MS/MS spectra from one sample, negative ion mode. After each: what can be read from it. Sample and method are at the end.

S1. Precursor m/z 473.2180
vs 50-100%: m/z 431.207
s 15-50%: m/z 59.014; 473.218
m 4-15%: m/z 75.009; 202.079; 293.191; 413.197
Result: Ion formula C26H33O8-; adduct and structure open.
Assigned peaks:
59.014 C2H3O2-
75.009 C2H3O3-
293.191 C21H25O- (loss of C5H8O7)
413.197 C24H29O6- (loss of C2H4O2)
431.207 C24H31O7- (loss of C2H2O)
473.218 C26H33O8- (precursor)

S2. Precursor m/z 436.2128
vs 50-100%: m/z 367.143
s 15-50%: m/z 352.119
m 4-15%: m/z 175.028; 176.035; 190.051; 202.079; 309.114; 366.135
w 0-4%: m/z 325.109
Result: C26H30NO5-; most likely C26H31NO5 as [M-H]-. No structure assigned.
Assigned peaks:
176.035 C9H6NO3-
190.051 C10H8NO3-
309.114 C19H17O4- (loss of C7H13NO)
352.119 C20H18NO5- (loss of C6H12)
366.135 C21H20NO5- (loss of C5H10)
367.143 C21H21NO5-•

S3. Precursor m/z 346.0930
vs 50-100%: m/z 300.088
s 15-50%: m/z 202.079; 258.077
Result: Ion formula C17H16NO7-; adduct and structure open.
Assigned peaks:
258.077 C14H12NO4- (loss of C3H4O3)
300.088 C16H14NO5- (loss of CH2O2)

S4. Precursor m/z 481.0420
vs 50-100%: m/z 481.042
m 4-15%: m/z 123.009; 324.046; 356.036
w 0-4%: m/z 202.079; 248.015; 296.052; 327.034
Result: C24H17O7S2-; most likely C24H18O7S2 as [M-H]-. No structure assigned. Class: Benzene and substituted derivatives.
Assigned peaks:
248.015 C12H8O4S-•
324.046 C18H12O4S-•
327.034 C17H11O5S- (loss of C7H6O2S)
356.036 C18H12O6S-•
481.042 C24H17O7S2- (precursor)
Possible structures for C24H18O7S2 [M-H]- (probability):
O=S(=O)(c1ccc(O)cc1)c1ccc(Oc2ccc(S(=O)(=O)c3ccc(O)cc3)cc2)cc1 (25%)
O=S(=O)(c1ccc(Oc2ccc(S(=O)(=O)c3cccc(O)c3)cc2)cc1)c1cccc(O)c1 (6%)
O=S(=O)(c1ccc(O)cc1)c1ccc(Oc2cc(S(=O)(=O)c3ccccc3)ccc2O)cc1 (in silico) (3%)
something else (66%)

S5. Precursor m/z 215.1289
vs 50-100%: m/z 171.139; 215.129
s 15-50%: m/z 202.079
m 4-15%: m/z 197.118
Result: C11H19O4-; most likely C11H20O4 as [M-H]-. No structure assigned.
Assigned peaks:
171.139 C10H19O2- (loss of CO2)
197.118 C11H17O3- (loss of H2O)
215.129 C11H19O4- (precursor)

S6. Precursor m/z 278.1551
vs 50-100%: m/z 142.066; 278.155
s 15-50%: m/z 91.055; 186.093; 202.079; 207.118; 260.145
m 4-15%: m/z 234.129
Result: Ion formula C19H20NO-; adduct and structure open.
Assigned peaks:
91.055 C7H7- (loss of C12H13NO)
142.066 C10H8N- (loss of C9H12O)
186.093 C12H12NO- (loss of C7H8)
207.118 C16H15- (loss of C3H5NO)
234.129 C17H16N- (loss of C2H4O)
260.145 C19H18N- (loss of H2O)
278.155 C19H20NO- (precursor)

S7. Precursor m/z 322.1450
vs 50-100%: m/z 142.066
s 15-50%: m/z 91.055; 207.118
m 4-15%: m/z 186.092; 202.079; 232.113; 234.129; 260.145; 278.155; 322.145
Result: Ion formula C20H20NO3-; adduct and structure open.
Assigned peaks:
91.055 C7H7-
142.066 C10H8N- (loss of C10H12O3)
186.092 C12H12NO- (loss of C8H8O2)
207.118 C16H15- (loss of C4H5NO3)
232.113 C17H14N- (loss of C3H6O3)
234.129 C17H16N- (loss of C3H4O3)
260.145 C19H18N- (loss of CH2O3)
278.155 C19H20NO- (loss of CO2)
322.145 C20H20NO3- (precursor)

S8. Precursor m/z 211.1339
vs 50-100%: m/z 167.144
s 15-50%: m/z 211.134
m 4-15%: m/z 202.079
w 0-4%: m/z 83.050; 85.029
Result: C12H19O3-; most likely C12H20O3 as [M-H]-. No structure assigned.
Assigned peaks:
167.144 C11H19O- (loss of CO2)
211.134 C12H19O3- (precursor)

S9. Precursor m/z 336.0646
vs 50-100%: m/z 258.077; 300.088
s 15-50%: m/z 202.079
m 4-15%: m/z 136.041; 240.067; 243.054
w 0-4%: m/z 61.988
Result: C16H15ClNO5-; most likely C16H15NO5 as [M+Cl]-. No structure assigned.
Assigned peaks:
136.041 C7H6NO2-
240.067 C14H10NO3- (loss of C2H5ClO2)
243.054 C13H9NO4-•
258.077 C14H12NO4- (loss of C2H3ClO)
300.088 C16H14NO5- (loss of HCl)

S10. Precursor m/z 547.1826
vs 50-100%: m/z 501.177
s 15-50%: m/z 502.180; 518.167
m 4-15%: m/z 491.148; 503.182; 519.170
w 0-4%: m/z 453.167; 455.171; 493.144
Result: Ion formula C27H31O12-; adduct and structure open. This ion alone may not settle the call.
Assigned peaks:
501.177 C26H29O10- (loss of CH2O2)

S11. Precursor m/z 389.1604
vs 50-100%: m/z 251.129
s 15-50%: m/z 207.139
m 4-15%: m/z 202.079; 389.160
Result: Ion formula C21H25O7-; adduct and structure open.
Assigned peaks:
207.139 C13H19O2- (loss of C8H6O5)
251.129 C14H19O4- (loss of C7H6O3)
389.160 C21H25O7- (precursor)

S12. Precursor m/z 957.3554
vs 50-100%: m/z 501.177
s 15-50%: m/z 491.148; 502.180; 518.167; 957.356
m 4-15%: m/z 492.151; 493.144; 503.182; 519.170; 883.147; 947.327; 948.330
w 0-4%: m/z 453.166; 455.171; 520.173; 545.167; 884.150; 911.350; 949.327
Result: Ion formula C51H57O18-; adduct and structure open. This ion alone may not settle the call.
Assigned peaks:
493.144 C34H21O4-
501.177 C26H29O10-
518.167 C40H22O-•
957.356 C51H57O18- (precursor)

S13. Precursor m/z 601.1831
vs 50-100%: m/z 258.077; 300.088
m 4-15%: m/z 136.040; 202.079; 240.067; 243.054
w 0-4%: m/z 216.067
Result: Ion formula C32H29N2O10-; adduct and structure open.
Assigned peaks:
136.040 C7H6NO2-
240.067 C14H10NO3-
243.054 C13H9NO4-•
258.077 C14H12NO4-
300.088 C16H14NO5-

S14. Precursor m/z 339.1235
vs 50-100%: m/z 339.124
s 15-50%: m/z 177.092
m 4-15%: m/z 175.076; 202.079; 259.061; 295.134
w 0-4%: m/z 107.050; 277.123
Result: C20H19O5-; most likely C20H20O5 as [M-H]-. No structure assigned.
Assigned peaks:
107.050 C7H7O-
175.076 C11H11O2- (loss of C9H8O3)
177.092 C11H13O2- (loss of C9H6O3)
259.061 C14H11O5- (loss of C6H8)
277.123 C19H17O2- (loss of CH2O3)
295.134 C19H19O3- (loss of CO2)
339.124 C20H19O5- (precursor)

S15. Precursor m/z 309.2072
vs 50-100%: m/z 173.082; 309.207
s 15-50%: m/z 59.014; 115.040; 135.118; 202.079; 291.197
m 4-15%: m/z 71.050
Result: Ion formula C18H29O4-; adduct and structure open.
Assigned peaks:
59.014 C2H3O2-
71.050 C4H7O-
115.040 C5H7O3- (loss of C13H22O)
135.118 C10H15- (loss of C8H14O4)
173.082 C8H13O4- (loss of C10H16)
291.197 C18H27O3- (loss of H2O)
309.207 C18H29O4- (precursor)

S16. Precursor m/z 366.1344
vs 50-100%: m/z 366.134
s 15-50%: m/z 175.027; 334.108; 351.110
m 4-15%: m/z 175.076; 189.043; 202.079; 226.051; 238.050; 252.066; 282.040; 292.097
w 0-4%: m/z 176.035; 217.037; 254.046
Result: Best ion formula, uncertain: C21H20NO5-.
Assigned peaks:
175.027 C9H5NO3-•
175.076 C11H11O2- (loss of C10H9NO3)
176.035 C9H6NO3- (loss of C12H14O2)
189.043 C10H7NO3-•
226.051 C13H8NO3- (loss of C8H12O2)
238.050 C14H8NO3- (loss of C7H12O2)
252.066 C15H10NO3- (loss of C6H10O2)
254.046 C14H8NO4- (loss of C7H12O)
282.040 C15H8NO5- (loss of C6H12)
292.097 C18H14NO3- (loss of C3H6O2)
334.108 C20H16NO4- (loss of CH4O)
351.110 C20H17NO5-•
366.134 C21H20NO5- (precursor)

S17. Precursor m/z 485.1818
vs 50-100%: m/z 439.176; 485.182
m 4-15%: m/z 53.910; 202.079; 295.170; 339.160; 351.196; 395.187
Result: Ion formula C26H29O9-; adduct and structure open.
Assigned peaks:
295.170 C20H23O2- (loss of C6H6O7)
339.160 C21H23O4- (loss of C5H6O5)
351.196 C23H27O3- (loss of C3H2O6)
395.187 C24H27O5- (loss of C2H2O4)
439.176 C25H27O7- (loss of CH2O2)
485.182 C26H29O9- (precursor)

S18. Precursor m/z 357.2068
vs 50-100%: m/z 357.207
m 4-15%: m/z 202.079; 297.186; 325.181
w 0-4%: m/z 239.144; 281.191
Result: Ion formula C22H29O4-; adduct and structure open.
Assigned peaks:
239.144 C17H19O- (loss of C5H10O3)
281.191 C20H25O- (loss of C2H4O3)
297.186 C20H25O2- (loss of C2H4O2)
325.181 C21H25O3- (loss of CH4O)
357.207 C22H29O4- (precursor)

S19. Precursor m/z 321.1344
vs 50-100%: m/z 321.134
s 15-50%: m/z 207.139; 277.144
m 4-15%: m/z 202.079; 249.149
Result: Ion formula C17H21O6-; adduct and structure open.
Assigned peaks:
207.139 C13H19O2- (loss of C4H2O4)
249.149 C15H21O3- (loss of C2O3)
277.144 C16H21O4- (loss of CO2)
321.134 C17H21O6- (precursor)

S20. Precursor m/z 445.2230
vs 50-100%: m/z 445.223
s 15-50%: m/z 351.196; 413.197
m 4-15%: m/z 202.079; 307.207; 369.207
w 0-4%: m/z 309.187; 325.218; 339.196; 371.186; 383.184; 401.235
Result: Ion formula C25H33O7-; adduct and structure open.
Assigned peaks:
307.207 C22H27O- (loss of C3H6O6)
309.187 C21H25O2- (loss of C4H8O5)
325.218 C22H29O2- (loss of C3H4O5)
339.196 C22H27O3- (loss of C3H6O4)
351.196 C23H27O3- (loss of C2H6O4)
369.207 C23H29O4- (loss of C2H4O3)
371.186 C22H27O5- (loss of C3H6O2)
413.197 C24H29O6- (loss of CH4O)
445.223 C25H33O7- (precursor)

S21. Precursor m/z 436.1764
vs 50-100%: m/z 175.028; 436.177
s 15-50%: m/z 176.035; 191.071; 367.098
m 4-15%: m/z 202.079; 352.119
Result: C25H26NO6-; most likely C25H27NO6 as [M-H]-. No structure assigned.
Assigned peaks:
175.028 C9H5NO3-•
176.035 C9H6NO3-
191.071 C11H11O3-
352.119 C20H18NO5- (loss of C5H8O)
436.177 C25H26NO6- (precursor)

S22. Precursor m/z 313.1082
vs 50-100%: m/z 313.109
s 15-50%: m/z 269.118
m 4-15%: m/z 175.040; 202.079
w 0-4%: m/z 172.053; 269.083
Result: Ion formula C18H17O5-; adduct and structure open.
Assigned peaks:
172.053 C11H8O2-•
175.040 C10H7O3- (loss of C8H10O2)
269.083 C16H13O4- (loss of C2H4O)
269.118 C17H17O3- (loss of CO2)
313.109 C18H17O5- (precursor)

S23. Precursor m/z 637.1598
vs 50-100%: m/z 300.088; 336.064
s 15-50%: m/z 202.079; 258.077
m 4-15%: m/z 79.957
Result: Ion formula C32H30ClN2O10-; adduct and structure open. This ion alone may not settle the call.
Assigned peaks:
258.077 C14H12NO4-
300.088 C16H14NO5-
336.064 C16H15ClNO5-

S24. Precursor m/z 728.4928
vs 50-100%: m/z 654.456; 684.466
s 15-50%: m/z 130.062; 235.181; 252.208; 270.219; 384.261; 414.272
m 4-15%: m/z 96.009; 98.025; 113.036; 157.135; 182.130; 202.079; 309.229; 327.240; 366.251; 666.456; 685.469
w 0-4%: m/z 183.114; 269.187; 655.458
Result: Ion formula C35H66N7O9-; adduct and structure open.
Assigned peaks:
96.009 C4H2NO2-
98.025 C4H4NO2-
113.036 C4H5N2O2-
130.062 C4H8N3O2-
157.135 C8H17N2O-
182.130 C9H16N3O-
235.181 C14H23N2O-
252.208 C14H26N3O-
270.219 C14H28N3O2-
327.240 C16H31N4O3-
366.251 C18H32N5O3-
654.456 C32H60N7O7- (loss of C3H6O2)
666.456 C33H60N7O7- (loss of C2H6O2)
684.466 C33H62N7O8- (loss of C2H4O)

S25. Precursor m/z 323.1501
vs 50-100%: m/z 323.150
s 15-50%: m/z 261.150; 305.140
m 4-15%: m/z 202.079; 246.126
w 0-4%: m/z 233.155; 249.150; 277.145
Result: Ion formula C17H23O6-; adduct and structure open.
Assigned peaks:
233.155 C15H21O2- (loss of C2H2O4)
246.126 C15H18O3-•
249.150 C15H21O3- (loss of C2H2O3)
261.150 C16H21O3- (loss of CH2O3)
277.145 C16H21O4- (loss of CH2O2)
305.140 C17H21O5- (loss of H2O)
323.150 C17H23O6- (precursor)
